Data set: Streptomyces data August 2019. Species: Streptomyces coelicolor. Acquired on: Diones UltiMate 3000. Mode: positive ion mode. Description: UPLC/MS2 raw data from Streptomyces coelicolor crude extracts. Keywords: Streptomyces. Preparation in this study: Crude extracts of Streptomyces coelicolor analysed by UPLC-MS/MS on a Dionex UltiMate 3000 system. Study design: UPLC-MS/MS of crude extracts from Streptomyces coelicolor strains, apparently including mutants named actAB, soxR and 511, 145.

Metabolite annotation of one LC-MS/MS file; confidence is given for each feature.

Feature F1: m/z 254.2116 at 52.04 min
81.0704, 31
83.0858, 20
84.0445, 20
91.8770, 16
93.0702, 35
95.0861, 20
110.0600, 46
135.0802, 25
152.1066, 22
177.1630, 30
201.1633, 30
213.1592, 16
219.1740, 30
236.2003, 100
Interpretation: Ion formula C15H28NO2+; adduct and structure open.
Peak assignments: 236.2003: C15H26NO+; 219.1740: C15H23O+; 201.1633: C15H21+; 177.1630: C13H21+; 152.1066: C9H14NO+; 135.0802: C9H11O+; 110.0600: C6H8NO+; 95.0861: C7H11+; 93.0702: C7H9+; 84.0445: C4H6NO+; 83.0858: C6H11+; 81.0704: C6H9+

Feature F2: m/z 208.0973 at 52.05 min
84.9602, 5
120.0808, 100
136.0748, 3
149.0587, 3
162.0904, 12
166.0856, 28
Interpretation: [M+H]+, C11H13NO3, CC(=O)NC(Cc1ccccc1)C(=O)O, N-acetylphenylalanine [level 2]. Belongs to Organic acids and derivatives / Carboxylic acids and derivatives.
Peak assignments: 166.0856: C9H12NO2+; 162.0904: C10H12NO+; 149.0587: C9H9O2+; 120.0808: C8H10N+ phenylalanine immonium

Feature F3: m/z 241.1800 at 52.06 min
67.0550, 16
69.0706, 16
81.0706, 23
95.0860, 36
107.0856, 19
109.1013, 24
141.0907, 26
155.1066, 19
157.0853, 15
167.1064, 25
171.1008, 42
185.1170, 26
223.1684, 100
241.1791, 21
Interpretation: Likely formula C14H24O3 ([M+H]+, ion C14H25O3+).
Peak assignments: 241.1791: precursor; 223.1684: C14H23O2+; 185.1170: C10H17O3+; 171.1008: C9H15O3+; 167.1064: C10H15O2+; 157.0853: C8H13O3+; 155.1066: C9H15O2+; 141.0907: C8H13O2+; 109.1013: C8H13+; 107.0856: C8H11+; 95.0860: C7H11+; 81.0706: C6H9+; 69.0706: C5H9+; 67.0550: C5H7+

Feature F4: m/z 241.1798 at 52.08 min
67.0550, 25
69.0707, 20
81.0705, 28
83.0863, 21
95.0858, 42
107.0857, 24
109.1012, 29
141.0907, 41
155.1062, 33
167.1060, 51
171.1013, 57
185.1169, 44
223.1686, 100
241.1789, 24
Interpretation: Likely formula C14H24O3 ([M+H]+, ion C14H25O3+).
Peak assignments: 241.1789: precursor; 223.1686: C14H23O2+; 185.1169: C10H17O3+; 171.1013: C9H15O3+; 167.1060: C10H15O2+; 155.1062: C9H15O2+; 141.0907: C8H13O2+; 109.1012: C8H13+; 107.0857: C8H11+; 95.0858: C7H11+; 83.0863: C6H11+; 81.0705: C6H9+; 69.0707: C5H9+; 67.0550: C5H7+

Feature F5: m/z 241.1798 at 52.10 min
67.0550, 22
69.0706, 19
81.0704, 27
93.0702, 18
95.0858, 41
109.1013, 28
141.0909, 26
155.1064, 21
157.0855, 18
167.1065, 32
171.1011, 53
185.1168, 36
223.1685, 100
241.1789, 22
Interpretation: Likely formula C14H24O3 ([M+H]+, ion C14H25O3+).
Peak assignments: 241.1789: precursor; 223.1685: C14H23O2+; 185.1168: C10H17O3+; 171.1011: C9H15O3+; 167.1065: C10H15O2+; 157.0855: C8H13O3+; 155.1064: C9H15O2+; 141.0909: C8H13O2+; 109.1013: C8H13+; 95.0858: C7H11+; 93.0702: C7H9+; 81.0704: C6H9+; 69.0706: C5H9+; 67.0550: C5H7+

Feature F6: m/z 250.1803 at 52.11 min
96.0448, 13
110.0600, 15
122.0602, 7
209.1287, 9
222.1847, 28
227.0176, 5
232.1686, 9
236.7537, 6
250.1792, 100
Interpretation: Likely formula C15H23NO2 ([M+H]+, ion C15H24NO2+).
Peak assignments: 250.1792: precursor; 232.1686: C15H22NO+; 222.1847: C14H24NO+; 122.0602: C7H8NO+; 110.0600: C6H8NO+; 96.0448: C5H6NO+

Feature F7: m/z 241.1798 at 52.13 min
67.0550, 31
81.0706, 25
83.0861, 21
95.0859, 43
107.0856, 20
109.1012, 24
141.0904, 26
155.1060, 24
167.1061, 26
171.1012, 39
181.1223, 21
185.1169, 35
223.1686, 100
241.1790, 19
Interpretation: Likely formula C14H24O3 ([M+H]+, ion C14H25O3+).
Peak assignments: 241.1790: precursor; 223.1686: C14H23O2+; 185.1169: C10H17O3+; 181.1223: C11H17O2+; 171.1012: C9H15O3+; 167.1061: C10H15O2+; 155.1060: C9H15O2+; 141.0904: C8H13O2+; 109.1012: C8H13+; 107.0856: C8H11+; 95.0859: C7H11+; 83.0861: C6H11+; 81.0706: C6H9+; 67.0550: C5H7+

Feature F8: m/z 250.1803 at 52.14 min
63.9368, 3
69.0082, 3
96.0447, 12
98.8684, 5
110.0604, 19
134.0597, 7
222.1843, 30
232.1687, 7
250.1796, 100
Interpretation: Likely formula C15H23NO2 ([M+H]+, ion C15H24NO2+).
Peak assignments: 250.1796: precursor; 232.1687: C15H22NO+; 222.1843: C14H24NO+; 134.0597: C8H8NO+; 110.0604: C6H8NO+; 96.0447: C5H6NO+

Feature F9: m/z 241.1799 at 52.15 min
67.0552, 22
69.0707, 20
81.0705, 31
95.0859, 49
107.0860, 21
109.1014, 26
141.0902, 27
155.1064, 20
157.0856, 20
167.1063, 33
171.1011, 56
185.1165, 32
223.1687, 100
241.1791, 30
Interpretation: Likely formula C14H24O3 ([M+H]+, ion C14H25O3+).
Peak assignments: 241.1791: precursor; 223.1687: C14H23O2+; 185.1165: C10H17O3+; 171.1011: C9H15O3+; 167.1063: C10H15O2+; 157.0856: C8H13O3+; 155.1064: C9H15O2+; 141.0902: C8H13O2+; 109.1014: C8H13+; 107.0860: C8H11+; 95.0859: C7H11+; 81.0705: C6H9+; 69.0707: C5H9+; 67.0552: C5H7+

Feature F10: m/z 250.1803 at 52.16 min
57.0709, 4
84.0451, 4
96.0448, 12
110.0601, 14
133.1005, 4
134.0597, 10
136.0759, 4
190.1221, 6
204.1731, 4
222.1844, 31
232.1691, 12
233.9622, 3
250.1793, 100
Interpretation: Likely formula C15H23NO2 ([M+H]+, ion C15H24NO2+).
Peak assignments: 250.1793: precursor; 232.1691: C15H22NO+; 222.1844: C14H24NO+; 204.1731: C14H22N+; 190.1221: C12H16NO+; 136.0759: C8H10NO+; 134.0597: C8H8NO+; 133.1005: C10H13+; 110.0601: C6H8NO+; 96.0448: C5H6NO+; 84.0451: C4H6NO+; 57.0709: C4H9+

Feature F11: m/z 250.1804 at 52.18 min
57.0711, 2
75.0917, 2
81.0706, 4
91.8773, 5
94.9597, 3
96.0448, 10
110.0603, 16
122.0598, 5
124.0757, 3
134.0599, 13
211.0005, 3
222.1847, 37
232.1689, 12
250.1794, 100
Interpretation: Likely formula C15H23NO2 ([M+H]+, ion C15H24NO2+).
Peak assignments: 250.1794: precursor; 232.1689: C15H22NO+; 222.1847: C14H24NO+; 134.0599: C8H8NO+; 124.0757: C7H10NO+; 122.0598: C7H8NO+; 110.0603: C6H8NO+; 96.0448: C5H6NO+; 81.0706: C6H9+; 57.0711: C4H9+

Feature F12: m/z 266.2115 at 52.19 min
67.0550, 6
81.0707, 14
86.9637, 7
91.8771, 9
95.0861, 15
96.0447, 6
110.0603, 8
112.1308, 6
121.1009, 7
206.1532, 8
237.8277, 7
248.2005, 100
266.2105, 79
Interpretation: Likely formula C16H27NO2 ([M+H]+, ion C16H28NO2+).
Peak assignments: 266.2105: precursor; 248.2005: C16H26NO+; 206.1532: C13H20NO+; 121.1009: C9H13+; 110.0603: C6H8NO+; 96.0447: C5H6NO+; 95.0861: C7H11+; 81.0707: C6H9+; 67.0550: C5H7+

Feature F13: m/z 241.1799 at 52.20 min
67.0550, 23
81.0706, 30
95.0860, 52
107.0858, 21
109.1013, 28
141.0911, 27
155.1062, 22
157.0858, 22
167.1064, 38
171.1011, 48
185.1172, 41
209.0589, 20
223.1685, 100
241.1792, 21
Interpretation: Likely formula C14H24O3 ([M+H]+, ion C14H25O3+).
Peak assignments: 241.1792: precursor; 223.1685: C14H23O2+; 185.1172: C10H17O3+; 171.1011: C9H15O3+; 167.1064: C10H15O2+; 157.0858: C8H13O3+; 155.1062: C9H15O2+; 141.0911: C8H13O2+; 109.1013: C8H13+; 107.0858: C8H11+; 95.0860: C7H11+; 81.0706: C6H9+; 67.0550: C5H7+

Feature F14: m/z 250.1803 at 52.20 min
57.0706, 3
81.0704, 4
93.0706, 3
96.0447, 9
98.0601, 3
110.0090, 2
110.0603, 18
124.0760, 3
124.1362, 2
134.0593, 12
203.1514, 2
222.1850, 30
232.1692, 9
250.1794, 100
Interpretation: Likely formula C15H23NO2 ([M+H]+, ion C15H24NO2+).
Peak assignments: 250.1794: precursor; 232.1692: C15H22NO+; 222.1850: C14H24NO+; 134.0593: C8H8NO+; 124.0760: C7H10NO+; 110.0603: C6H8NO+; 98.0601: C5H8NO+; 96.0447: C5H6NO+; 93.0706: C7H9+; 81.0704: C6H9+; 57.0706: C4H9+

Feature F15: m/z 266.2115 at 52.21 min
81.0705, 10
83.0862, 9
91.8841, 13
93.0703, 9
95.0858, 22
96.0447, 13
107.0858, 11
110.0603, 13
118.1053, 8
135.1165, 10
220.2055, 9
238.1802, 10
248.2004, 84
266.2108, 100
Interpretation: Ion formula C16H28NO2+; adduct and structure open.
Candidates for C16H27NO2 [M+H]+, with the chance of each: 0.12 4-dec-9-enoylazepan-2-one, C=CCCCCCCCC(=O)C1CCCNC(=O)C1; 0.88 none of these
Peak assignments: 266.2108: precursor; 248.2004: C16H26NO+; 238.1802: C14H24NO2+; 220.2055: C15H26N+; 135.1165: C10H15+; 110.0603: C6H8NO+; 107.0858: C8H11+; 96.0447: C5H6NO+; 95.0858: C7H11+; 93.0703: C7H9+; 83.0862: C6H11+; 81.0705: C6H9+

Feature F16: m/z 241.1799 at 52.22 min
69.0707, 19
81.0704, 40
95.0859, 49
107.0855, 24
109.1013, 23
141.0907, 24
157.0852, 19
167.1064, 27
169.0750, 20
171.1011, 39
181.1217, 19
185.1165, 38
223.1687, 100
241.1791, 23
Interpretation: Likely formula C14H24O3 ([M+H]+, ion C14H25O3+).
Peak assignments: 241.1791: precursor; 223.1687: C14H23O2+; 185.1165: C10H17O3+; 181.1217: C11H17O2+; 171.1011: C9H15O3+; 167.1064: C10H15O2+; 157.0852: C8H13O3+; 141.0907: C8H13O2+; 109.1013: C8H13+; 107.0855: C8H11+; 95.0859: C7H11+; 81.0704: C6H9+; 69.0707: C5H9+

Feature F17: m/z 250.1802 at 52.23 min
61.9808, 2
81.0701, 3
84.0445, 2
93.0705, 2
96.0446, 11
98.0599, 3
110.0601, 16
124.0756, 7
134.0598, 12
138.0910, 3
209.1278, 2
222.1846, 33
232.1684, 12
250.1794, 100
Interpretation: Likely formula C15H23NO2 ([M+H]+, ion C15H24NO2+).
Peak assignments: 250.1794: precursor; 232.1684: C15H22NO+; 222.1846: C14H24NO+; 138.0910: C8H12NO+; 134.0598: C8H8NO+; 124.0756: C7H10NO+; 110.0601: C6H8NO+; 98.0599: C5H8NO+; 96.0446: C5H6NO+; 93.0705: C7H9+; 84.0445: C4H6NO+; 81.0701: C6H9+

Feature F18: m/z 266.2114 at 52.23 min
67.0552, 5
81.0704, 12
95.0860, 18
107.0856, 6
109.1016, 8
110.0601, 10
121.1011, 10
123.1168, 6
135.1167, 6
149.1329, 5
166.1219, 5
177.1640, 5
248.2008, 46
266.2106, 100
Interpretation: Ion formula C16H28NO2+; adduct and structure open.
Peak assignments: 266.2106: precursor; 248.2008: C16H26NO+; 177.1640: C13H21+; 166.1219: C10H16NO+; 149.1329: C11H17+; 135.1167: C10H15+; 123.1168: C9H15+; 121.1011: C9H13+; 110.0601: C6H8NO+; 109.1016: C8H13+; 107.0856: C8H11+; 95.0860: C7H11+; 81.0704: C6H9+; 67.0552: C5H7+

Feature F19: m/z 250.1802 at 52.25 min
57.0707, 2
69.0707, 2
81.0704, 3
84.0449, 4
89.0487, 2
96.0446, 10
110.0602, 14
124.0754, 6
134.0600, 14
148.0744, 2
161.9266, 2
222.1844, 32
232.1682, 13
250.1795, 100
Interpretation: Likely formula C15H23NO2 ([M+H]+, ion C15H24NO2+).
Peak assignments: 250.1795: precursor; 232.1682: C15H22NO+; 222.1844: C14H24NO+; 148.0744: C9H10NO+; 134.0600: C8H8NO+; 124.0754: C7H10NO+; 110.0602: C6H8NO+; 96.0446: C5H6NO+; 84.0449: C4H6NO+; 81.0704: C6H9+; 69.0707: C5H9+; 57.0707: C4H9+

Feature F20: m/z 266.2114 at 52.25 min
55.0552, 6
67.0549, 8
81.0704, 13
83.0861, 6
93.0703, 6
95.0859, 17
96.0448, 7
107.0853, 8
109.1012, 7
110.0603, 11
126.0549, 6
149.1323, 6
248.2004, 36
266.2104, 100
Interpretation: Ion formula C16H28NO2+; adduct and structure open.
Peak assignments: 266.2104: precursor; 248.2004: C16H26NO+; 149.1323: C11H17+; 126.0549: C6H8NO2+; 110.0603: C6H8NO+; 109.1012: C8H13+; 107.0853: C8H11+; 96.0448: C5H6NO+; 95.0859: C7H11+; 93.0703: C7H9+; 83.0861: C6H11+; 81.0704: C6H9+; 67.0549: C5H7+; 55.0552: C4H7+

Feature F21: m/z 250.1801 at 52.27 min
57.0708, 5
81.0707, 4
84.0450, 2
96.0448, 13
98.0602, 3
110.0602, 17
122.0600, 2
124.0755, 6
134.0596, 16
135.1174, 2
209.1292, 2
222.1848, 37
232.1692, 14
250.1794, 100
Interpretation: Likely formula C15H23NO2 ([M+H]+, ion C15H24NO2+).
Peak assignments: 250.1794: precursor; 232.1692: C15H22NO+; 222.1848: C14H24NO+; 135.1174: C10H15+; 134.0596: C8H8NO+; 124.0755: C7H10NO+; 122.0600: C7H8NO+; 110.0602: C6H8NO+; 98.0602: C5H8NO+; 96.0448: C5H6NO+; 84.0450: C4H6NO+; 81.0707: C6H9+; 57.0708: C4H9+

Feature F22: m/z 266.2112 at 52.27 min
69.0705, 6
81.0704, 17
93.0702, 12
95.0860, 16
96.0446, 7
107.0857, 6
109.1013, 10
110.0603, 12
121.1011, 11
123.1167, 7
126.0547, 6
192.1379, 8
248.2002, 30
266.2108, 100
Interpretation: Ion formula C16H28NO2+; adduct and structure open.
Peak assignments: 266.2108: precursor; 248.2002: C16H26NO+; 192.1379: C12H18NO+; 126.0547: C6H8NO2+; 123.1167: C9H15+; 121.1011: C9H13+; 110.0603: C6H8NO+; 109.1013: C8H13+; 107.0857: C8H11+; 96.0446: C5H6NO+; 95.0860: C7H11+; 93.0702: C7H9+; 81.0704: C6H9+; 69.0705: C5H9+

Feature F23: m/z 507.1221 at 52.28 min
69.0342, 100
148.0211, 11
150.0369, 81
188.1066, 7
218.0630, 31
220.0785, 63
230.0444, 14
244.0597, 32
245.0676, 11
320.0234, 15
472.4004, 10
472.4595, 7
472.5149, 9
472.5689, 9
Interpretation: Unassigned.

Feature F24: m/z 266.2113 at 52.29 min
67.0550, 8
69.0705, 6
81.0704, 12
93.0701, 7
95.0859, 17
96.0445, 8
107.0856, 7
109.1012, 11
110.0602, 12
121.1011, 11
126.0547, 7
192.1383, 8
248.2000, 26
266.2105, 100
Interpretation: Ion formula C16H28NO2+; adduct and structure open.
Peak assignments: 266.2105: precursor; 248.2000: C16H26NO+; 192.1383: C12H18NO+; 126.0547: C6H8NO2+; 121.1011: C9H13+; 110.0602: C6H8NO+; 109.1012: C8H13+; 107.0856: C8H11+; 96.0445: C5H6NO+; 95.0859: C7H11+; 93.0701: C7H9+; 81.0704: C6H9+; 69.0705: C5H9+; 67.0550: C5H7+

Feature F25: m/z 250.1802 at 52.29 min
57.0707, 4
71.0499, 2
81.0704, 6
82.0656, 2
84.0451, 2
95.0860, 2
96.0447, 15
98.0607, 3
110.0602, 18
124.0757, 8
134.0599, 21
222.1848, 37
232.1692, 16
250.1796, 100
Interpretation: Likely formula C15H23NO2 ([M+H]+, ion C15H24NO2+).
Peak assignments: 250.1796: precursor; 232.1692: C15H22NO+; 222.1848: C14H24NO+; 134.0599: C8H8NO+; 124.0757: C7H10NO+; 110.0602: C6H8NO+; 98.0607: C5H8NO+; 96.0447: C5H6NO+; 95.0860: C7H11+; 84.0451: C4H6NO+; 82.0656: C5H8N+; 81.0704: C6H9+; 71.0499: C4H7O+; 57.0707: C4H9+

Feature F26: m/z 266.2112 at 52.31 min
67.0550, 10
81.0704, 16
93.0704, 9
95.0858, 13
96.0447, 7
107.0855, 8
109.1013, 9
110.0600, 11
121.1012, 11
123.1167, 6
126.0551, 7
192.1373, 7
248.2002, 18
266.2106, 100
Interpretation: Ion formula C16H28NO2+; adduct and structure open.
Peak assignments: 266.2106: precursor; 248.2002: C16H26NO+; 192.1373: C12H18NO+; 126.0551: C6H8NO2+; 123.1167: C9H15+; 121.1012: C9H13+; 110.0600: C6H8NO+; 109.1013: C8H13+; 107.0855: C8H11+; 96.0447: C5H6NO+; 95.0858: C7H11+; 93.0704: C7H9+; 81.0704: C6H9+; 67.0550: C5H7+

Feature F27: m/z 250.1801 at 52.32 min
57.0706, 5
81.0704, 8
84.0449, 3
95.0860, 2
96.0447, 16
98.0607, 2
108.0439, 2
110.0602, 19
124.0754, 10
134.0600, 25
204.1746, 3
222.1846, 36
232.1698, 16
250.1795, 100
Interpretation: Likely formula C15H23NO2 ([M+H]+, ion C15H24NO2+).
Peak assignments: 250.1795: precursor; 232.1698: C15H22NO+; 222.1846: C14H24NO+; 204.1746: C14H22N+; 134.0600: C8H8NO+; 124.0754: C7H10NO+; 110.0602: C6H8NO+; 108.0439: C6H6NO+; 98.0607: C5H8NO+; 96.0447: C5H6NO+; 95.0860: C7H11+; 84.0449: C4H6NO+; 81.0704: C6H9+; 57.0706: C4H9+

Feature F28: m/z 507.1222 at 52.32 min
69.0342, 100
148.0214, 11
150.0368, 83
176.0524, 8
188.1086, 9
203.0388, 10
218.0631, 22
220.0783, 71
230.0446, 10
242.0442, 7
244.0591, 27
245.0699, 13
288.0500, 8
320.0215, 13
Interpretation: No confident match or formula.

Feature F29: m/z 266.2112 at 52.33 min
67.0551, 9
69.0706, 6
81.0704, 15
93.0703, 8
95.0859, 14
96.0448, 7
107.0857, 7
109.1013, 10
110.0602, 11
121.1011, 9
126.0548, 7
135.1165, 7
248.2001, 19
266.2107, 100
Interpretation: Ion formula C16H28NO2+; adduct and structure open.
Peak assignments: 266.2107: precursor; 248.2001: C16H26NO+; 135.1165: C10H15+; 126.0548: C6H8NO2+; 121.1011: C9H13+; 110.0602: C6H8NO+; 109.1013: C8H13+; 107.0857: C8H11+; 96.0448: C5H6NO+; 95.0859: C7H11+; 93.0703: C7H9+; 81.0704: C6H9+; 69.0706: C5H9+; 67.0551: C5H7+

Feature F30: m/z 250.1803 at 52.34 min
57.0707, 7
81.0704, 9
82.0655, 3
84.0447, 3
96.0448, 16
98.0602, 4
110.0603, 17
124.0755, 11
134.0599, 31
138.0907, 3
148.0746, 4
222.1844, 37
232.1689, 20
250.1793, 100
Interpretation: Likely formula C15H23NO2 ([M+H]+, ion C15H24NO2+).
Peak assignments: 250.1793: precursor; 232.1689: C15H22NO+; 222.1844: C14H24NO+; 148.0746: C9H10NO+; 138.0907: C8H12NO+; 134.0599: C8H8NO+; 124.0755: C7H10NO+; 110.0603: C6H8NO+; 98.0602: C5H8NO+; 96.0448: C5H6NO+; 84.0447: C4H6NO+; 82.0655: C5H8N+; 81.0704: C6H9+; 57.0707: C4H9+

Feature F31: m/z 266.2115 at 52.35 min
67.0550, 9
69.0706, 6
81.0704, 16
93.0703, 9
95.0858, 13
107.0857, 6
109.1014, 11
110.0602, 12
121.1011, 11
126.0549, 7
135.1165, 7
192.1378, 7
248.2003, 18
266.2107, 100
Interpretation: Ion formula C16H28NO2+; adduct and structure open.
Peak assignments: 266.2107: precursor; 248.2003: C16H26NO+; 192.1378: C12H18NO+; 135.1165: C10H15+; 126.0549: C6H8NO2+; 121.1011: C9H13+; 110.0602: C6H8NO+; 109.1014: C8H13+; 107.0857: C8H11+; 95.0858: C7H11+; 93.0703: C7H9+; 81.0704: C6H9+; 69.0706: C5H9+; 67.0550: C5H7+

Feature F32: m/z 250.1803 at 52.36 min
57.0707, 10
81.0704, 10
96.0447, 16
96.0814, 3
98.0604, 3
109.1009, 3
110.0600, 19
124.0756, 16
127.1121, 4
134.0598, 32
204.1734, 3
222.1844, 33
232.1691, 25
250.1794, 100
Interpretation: Likely formula C15H23NO2 ([M+H]+, ion C15H24NO2+).
Peak assignments: 250.1794: precursor; 232.1691: C15H22NO+; 222.1844: C14H24NO+; 204.1734: C14H22N+; 134.0598: C8H8NO+; 127.1121: C8H15O+; 124.0756: C7H10NO+; 110.0600: C6H8NO+; 109.1009: C8H13+; 98.0604: C5H8NO+; 96.0814: C6H10N+; 96.0447: C5H6NO+; 81.0704: C6H9+; 57.0707: C4H9+

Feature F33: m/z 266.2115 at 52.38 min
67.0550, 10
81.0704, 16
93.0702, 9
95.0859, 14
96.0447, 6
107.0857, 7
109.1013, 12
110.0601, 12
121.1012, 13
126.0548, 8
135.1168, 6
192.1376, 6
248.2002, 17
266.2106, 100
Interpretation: Ion formula C16H28NO2+; adduct and structure open.
Peak assignments: 266.2106: precursor; 248.2002: C16H26NO+; 192.1376: C12H18NO+; 135.1168: C10H15+; 126.0548: C6H8NO2+; 121.1012: C9H13+; 110.0601: C6H8NO+; 109.1013: C8H13+; 107.0857: C8H11+; 96.0447: C5H6NO+; 95.0859: C7H11+; 93.0702: C7H9+; 81.0704: C6H9+; 67.0550: C5H7+
